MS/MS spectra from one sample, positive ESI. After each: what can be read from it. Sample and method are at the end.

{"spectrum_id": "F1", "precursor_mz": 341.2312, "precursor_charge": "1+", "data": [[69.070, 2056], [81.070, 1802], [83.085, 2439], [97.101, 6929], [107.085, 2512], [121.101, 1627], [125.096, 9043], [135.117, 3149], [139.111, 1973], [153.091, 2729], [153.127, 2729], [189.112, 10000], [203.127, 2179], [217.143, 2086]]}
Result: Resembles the [M+H]+ spectrum of FA 18:2;O (m/z 297.2424); the precursor differs by +CO2. So [M+H]+ of C19H32O5. The formula is firmer than the structure. Observed at 5.8 min.
Peak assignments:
  69.070 = C5H9+
  81.070 = C6H9+
  83.085 = C6H11+
  97.101 = C7H13+
  107.085 = C8H11+
  121.101 = C9H13+
  125.096 = C8H13O+
  135.117 = C10H15+
  139.111 = C9H15O+
  153.091 = C9H13O2+
  153.127 = C10H17O+
  189.112 = C9H17O4+

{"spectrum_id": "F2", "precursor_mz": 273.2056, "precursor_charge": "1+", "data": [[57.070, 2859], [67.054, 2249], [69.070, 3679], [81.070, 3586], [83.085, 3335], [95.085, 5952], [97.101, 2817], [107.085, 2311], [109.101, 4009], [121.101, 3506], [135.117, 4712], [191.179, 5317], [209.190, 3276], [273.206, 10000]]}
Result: C15H29O4+ fits the precursor and fragments; [M+H]+ of C15H28O4. Structure not assigned. Observed at 5.8 min.
Peak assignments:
  57.070 = C4H9+
  67.054 = C5H7+
  69.070 = C5H9+
  81.070 = C6H9+
  83.085 = C6H11+
  95.085 = C7H11+
  97.101 = C7H13+
  107.085 = C8H11+
  109.101 = C8H13+
  121.101 = C9H13+
  135.117 = C10H15+
  191.179 = C14H23+ (loss of CH6O4)
  209.190 = C14H25O+ (loss of CH2O2 + H2O)
  273.206 = C15H29O4+ precursor

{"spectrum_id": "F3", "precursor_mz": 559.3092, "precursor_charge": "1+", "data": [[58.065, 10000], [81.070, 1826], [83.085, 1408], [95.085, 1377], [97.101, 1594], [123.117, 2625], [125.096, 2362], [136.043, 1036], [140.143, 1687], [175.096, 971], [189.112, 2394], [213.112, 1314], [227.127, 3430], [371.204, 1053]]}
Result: Composition C28H52BrN2O4+; not identified further. (p = 0.91). Observed at 5.7 min.
Peak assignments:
  58.065 = C3H8N+
  81.070 = C6H9+
  83.085 = C6H11+
  95.085 = C7H11+
  97.101 = C7H13+
  123.117 = C9H15+
  125.096 = C8H13O+
  140.143 = C9H18N+
  175.096 = C8H15O4+
  189.112 = C9H17O4+
  213.112 = C11H17O4+
  227.127 = C12H19O4+
  371.204 = C19H36BrN2+

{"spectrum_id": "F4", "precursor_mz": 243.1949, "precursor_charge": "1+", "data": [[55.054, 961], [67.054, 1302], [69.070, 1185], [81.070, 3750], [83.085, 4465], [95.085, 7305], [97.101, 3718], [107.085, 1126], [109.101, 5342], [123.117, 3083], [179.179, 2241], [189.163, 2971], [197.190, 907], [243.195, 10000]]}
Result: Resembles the [M+H-H2O]+ spectrum of 8-hydroxy-8-(3-octyloxiran-2-yl)octanoic acid (CCCCCCCCC1OC1C(O)CCCCCCC(=O)O, m/z 297.2424); the precursor differs by -C4H6. That gives C14H27O3+. The formula is firmer than the structure. Observed at 5.7 min.
Peak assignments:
  55.054 = C4H7+
  67.054 = C5H7+
  69.070 = C5H9+
  81.070 = C6H9+
  83.085 = C6H11+
  95.085 = C7H11+
  97.101 = C7H13+
  107.085 = C8H11+
  109.101 = C8H13+
  123.117 = C9H15+
  179.179 = C13H23+ (loss of CH2O2 + H2O)
  189.163 = C14H21+ (loss of 3 H2O)
  197.190 = C13H25O+ (loss of CH2O2)
  243.195 = C14H27O3+ precursor

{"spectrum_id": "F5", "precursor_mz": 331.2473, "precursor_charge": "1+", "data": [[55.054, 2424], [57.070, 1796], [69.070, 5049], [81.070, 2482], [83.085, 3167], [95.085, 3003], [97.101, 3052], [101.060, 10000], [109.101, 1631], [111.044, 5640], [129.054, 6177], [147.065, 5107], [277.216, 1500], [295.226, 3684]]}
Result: Likely formula C18H34O5 ([M+H]+, ion C18H35O5+). (p = 0.99). Observed at 5.9 min.
Peak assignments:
  55.054 = C4H7+
  57.070 = C4H9+
  69.070 = C5H9+
  81.070 = C6H9+
  83.085 = C6H11+
  95.085 = C7H11+
  97.101 = C7H13+
  101.060 = C5H9O2+
  109.101 = C8H13+
  111.044 = C6H7O2+
  129.054 = C6H9O3+
  147.065 = C6H11O4+
  277.216 = C18H29O2+ (loss of 3 H2O)
  295.226 = C18H31O3+ (loss of 2 H2O)

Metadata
Source given for the study: built environment
MS platform: Q Exactive
Surface location: stair_handrail
Method: C18 positive ESI Q Exactive Plus
Material: metal surface swab
Extract: 50% ethanol
Setting: research building
Project: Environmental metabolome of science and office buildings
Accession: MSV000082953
